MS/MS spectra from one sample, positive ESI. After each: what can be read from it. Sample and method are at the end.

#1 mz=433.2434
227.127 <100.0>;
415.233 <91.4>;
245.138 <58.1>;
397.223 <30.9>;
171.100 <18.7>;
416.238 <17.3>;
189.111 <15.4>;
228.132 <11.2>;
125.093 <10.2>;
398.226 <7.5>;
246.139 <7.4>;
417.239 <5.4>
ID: Ion formula probably C21H37O9+. Retention time: 209 s.

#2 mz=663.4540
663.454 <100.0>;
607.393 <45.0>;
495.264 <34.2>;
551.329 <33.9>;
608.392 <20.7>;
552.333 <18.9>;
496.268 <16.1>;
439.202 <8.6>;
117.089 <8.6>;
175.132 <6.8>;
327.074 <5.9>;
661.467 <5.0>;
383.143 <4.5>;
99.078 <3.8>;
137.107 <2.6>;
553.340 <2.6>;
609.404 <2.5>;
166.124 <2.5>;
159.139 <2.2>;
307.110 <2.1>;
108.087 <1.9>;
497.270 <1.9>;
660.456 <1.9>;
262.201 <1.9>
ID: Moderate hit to Tris(2,4-di-tert-butylphenyl)phosphate, c1(OP(=O)(Oc2ccc(C(C)(C)C)cc2C(C)(C)C)Oc2ccc(C(C)(C)C)cc2C(C)(C)C)ccc(C(C)(C)C)cc1C(C)(C)C; C42H63O4P as [M+H]+. The formula is firmer than the structure. Retention time: 379 s.

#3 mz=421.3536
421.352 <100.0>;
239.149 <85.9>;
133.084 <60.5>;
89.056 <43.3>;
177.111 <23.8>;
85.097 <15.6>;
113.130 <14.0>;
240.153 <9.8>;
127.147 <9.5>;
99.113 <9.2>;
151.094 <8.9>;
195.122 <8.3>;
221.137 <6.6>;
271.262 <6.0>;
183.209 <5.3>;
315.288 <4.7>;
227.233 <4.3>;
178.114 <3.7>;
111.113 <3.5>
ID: C23H49O6+; most likely C23H48O6 as [M+H]+. No structure assigned. Confidence 0.96. Retention time: 294 s.
Candidates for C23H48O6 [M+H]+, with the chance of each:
2-[2-[2-[2-(2-tridecoxyethoxy)ethoxy]ethoxy]ethoxy]ethanol, CCCCCCCCCCCCCOCCOCCOCCOCCOCCO 0.46
CC(C)CC(C)CC(C)CC(C)COCCOCCOCCOCCOCCO 0.04
CC(C)CC(C)CCCC(C)CCOCCOCCOCCOCCOCCO 0.03
something else 0.47

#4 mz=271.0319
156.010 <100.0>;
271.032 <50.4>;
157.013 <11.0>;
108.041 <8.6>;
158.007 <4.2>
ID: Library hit: sulfamethizole; C9H10N4O2S2; [M+H]+; Cc1nnc(NS(=O)(=O)c2ccc(N)cc2)s1. Isomers are not excluded. Retention time: 147 s.

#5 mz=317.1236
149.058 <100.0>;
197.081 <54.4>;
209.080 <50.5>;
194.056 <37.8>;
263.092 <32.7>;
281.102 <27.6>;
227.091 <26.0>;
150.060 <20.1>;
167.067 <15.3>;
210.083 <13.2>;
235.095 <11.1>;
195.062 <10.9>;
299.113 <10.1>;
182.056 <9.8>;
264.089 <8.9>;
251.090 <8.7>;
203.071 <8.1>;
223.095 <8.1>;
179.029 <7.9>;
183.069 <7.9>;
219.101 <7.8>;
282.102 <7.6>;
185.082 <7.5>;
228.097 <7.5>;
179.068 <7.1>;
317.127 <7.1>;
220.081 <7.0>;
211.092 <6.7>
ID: Composition C14H21O8+; not identified further. May be an in-source fragment. Confidence 0.98. Retention time: 138 s.

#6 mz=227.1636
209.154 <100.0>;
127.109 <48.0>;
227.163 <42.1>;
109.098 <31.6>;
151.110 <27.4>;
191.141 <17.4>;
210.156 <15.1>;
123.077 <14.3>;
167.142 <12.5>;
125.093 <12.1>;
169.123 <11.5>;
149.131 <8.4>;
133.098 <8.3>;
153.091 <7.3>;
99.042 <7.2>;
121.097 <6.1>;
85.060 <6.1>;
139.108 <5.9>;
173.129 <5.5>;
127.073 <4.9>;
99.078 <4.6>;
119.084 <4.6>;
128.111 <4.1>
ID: C13H23O3+; most likely C13H22O3 as [M+H]+. No structure assigned. Confidence 0.97. Retention time: 165 s.

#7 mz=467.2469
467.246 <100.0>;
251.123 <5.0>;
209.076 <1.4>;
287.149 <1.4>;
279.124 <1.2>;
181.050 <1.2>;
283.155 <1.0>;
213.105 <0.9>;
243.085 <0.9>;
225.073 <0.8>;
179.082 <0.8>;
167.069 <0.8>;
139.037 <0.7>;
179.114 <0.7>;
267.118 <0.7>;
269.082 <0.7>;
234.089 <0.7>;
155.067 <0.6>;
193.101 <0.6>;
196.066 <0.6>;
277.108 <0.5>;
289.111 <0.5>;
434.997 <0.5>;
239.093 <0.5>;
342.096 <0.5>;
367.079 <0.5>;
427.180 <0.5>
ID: C19H40NaO11+; most likely C19H40O11 as [M+Na]+. No structure assigned. Another ion of the same compound would help confirm this. Confidence 0.90. Retention time: 143 s.

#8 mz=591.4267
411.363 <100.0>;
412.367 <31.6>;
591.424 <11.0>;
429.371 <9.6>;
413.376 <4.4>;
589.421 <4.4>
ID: C35H59O7+; most likely C35H58O7 as [M+H]+. No structure assigned. Confidence 0.95. Retention time: 314 s.
Candidates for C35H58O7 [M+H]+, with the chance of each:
CCC(CCC(C)C1CCC2C3C(=O)C=C4CC(OC5OC(CO)C(O)C(O)C5O)CCC4(C)C3CCC12C)C(C)C 0.47
something else 0.53

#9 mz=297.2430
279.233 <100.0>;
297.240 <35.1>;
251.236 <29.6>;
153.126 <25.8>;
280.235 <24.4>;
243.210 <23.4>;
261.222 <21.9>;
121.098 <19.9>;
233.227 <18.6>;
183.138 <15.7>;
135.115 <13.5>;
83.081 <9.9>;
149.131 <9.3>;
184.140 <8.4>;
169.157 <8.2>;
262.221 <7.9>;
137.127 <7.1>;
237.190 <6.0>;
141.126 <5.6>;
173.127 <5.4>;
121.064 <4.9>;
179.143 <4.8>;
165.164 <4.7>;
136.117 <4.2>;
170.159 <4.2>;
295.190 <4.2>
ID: C18H33O3+; most likely C18H32O3 as [M+H]+. No structure assigned. Confidence 0.82. Retention time: 286 s.

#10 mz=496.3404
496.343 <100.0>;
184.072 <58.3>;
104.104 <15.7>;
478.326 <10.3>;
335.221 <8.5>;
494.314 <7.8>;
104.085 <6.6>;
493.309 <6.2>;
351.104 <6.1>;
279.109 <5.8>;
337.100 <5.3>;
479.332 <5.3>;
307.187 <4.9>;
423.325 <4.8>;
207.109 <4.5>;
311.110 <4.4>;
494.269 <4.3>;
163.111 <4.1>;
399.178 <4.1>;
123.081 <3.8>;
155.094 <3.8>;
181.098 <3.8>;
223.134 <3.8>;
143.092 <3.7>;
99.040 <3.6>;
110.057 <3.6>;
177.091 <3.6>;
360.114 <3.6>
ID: Composition C24H51NO7P+; not identified further. Likely class: Glycerophospholipids. Confidence 0.91. Retention time: 263 s.

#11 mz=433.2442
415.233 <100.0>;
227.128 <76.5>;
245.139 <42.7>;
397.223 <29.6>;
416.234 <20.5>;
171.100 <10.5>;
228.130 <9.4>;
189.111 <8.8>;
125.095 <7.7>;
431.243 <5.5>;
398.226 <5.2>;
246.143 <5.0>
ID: Ion formula probably C21H37O9+. Retention time: 209 s.

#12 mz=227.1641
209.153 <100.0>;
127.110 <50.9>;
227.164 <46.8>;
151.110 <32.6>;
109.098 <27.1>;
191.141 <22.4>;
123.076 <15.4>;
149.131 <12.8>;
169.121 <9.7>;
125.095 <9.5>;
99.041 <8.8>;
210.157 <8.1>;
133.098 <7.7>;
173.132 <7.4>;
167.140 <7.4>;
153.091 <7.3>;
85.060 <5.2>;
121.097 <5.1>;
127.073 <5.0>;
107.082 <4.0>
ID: Composition C13H23O3+; not identified further. Confidence 1.00. Retention time: 166 s.

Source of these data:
Organism or sample type: Homo sapiens
Acquired on: maXis
Clinical group: healthy
Material: skin
Title: DrugMetabolism
